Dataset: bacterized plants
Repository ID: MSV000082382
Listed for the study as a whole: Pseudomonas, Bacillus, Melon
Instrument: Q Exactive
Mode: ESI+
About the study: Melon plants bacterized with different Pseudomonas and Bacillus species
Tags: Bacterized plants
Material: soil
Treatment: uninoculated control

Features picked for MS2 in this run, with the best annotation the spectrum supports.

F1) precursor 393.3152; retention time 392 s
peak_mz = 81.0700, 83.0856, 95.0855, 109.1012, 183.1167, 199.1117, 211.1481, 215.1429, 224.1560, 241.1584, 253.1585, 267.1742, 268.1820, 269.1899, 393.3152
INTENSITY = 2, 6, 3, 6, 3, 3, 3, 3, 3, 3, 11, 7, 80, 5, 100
label = -, C6H11+, -, C8H13+, -, -, C16H19+, -, -, C17H21O+, C18H21O+, C19H23O+, C19H24O+•, C19H25O+, C28H41O+ precursor
Annotation?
Ion formula C28H41O+; adduct and structure open. Estimated probability 0.95.

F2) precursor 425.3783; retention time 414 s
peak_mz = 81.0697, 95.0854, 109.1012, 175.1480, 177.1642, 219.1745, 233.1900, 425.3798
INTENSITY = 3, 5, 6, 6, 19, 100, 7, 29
label = -, C7H11+, C8H13+, C13H19+, C13H21+, C15H23O+, C16H25O+, C30H49O+ precursor
What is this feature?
Ion formula C30H49O+; adduct and structure open. Likely class: Prenol lipids. Estimated probability 1.00.

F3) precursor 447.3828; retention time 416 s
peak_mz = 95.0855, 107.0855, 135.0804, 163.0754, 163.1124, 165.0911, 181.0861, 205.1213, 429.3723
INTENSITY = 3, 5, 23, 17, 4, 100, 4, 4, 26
label = -, C8H11+, C9H11O+, C10H11O2+, -, C10H13O2+, C10H13O3+, C13H17O2+, C29H49O2+ (H2O lost)
Best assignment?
Ion formula C29H51O3+; adduct and structure open. Likely class: Prenol lipids. Estimated probability 1.00.

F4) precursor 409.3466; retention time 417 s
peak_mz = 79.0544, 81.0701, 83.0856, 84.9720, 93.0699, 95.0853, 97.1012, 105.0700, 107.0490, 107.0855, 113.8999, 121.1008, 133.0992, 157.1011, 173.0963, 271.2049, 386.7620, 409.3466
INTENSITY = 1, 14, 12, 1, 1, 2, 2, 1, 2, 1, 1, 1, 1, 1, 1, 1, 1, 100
label = C6H7+, C6H9+, C6H11+, -, C7H9+, C7H11+, C7H13+, C8H9+, C7H7O+, C8H11+, -, C9H13+, -, C12H13+, C12H13O+, C19H27O+, -, C29H45O+ precursor
Annotation?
Ion formula C29H45O+; adduct and structure open. Estimated probability 1.00.

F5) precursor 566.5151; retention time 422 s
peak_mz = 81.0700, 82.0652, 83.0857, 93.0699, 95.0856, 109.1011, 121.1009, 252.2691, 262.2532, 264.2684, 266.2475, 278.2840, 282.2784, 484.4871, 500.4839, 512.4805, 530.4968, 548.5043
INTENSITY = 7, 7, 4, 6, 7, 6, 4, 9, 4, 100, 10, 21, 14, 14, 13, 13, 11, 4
label = C6H9+, C5H8N+, C6H11+, C7H9+, C7H11+, C8H13+, -, C17H34N+, C18H32N+, C18H34N+, C17H32NO+, C19H36N+, C18H36NO+, C34H62N+ (CH6O4 lost), C34H62NO+ (CH6O3 lost), -, -, C35H66NO3+ (H2O lost)
What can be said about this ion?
[M+H]+ of Cer 35:2;O3, C35H67NO4. Estimated probability 0.90.
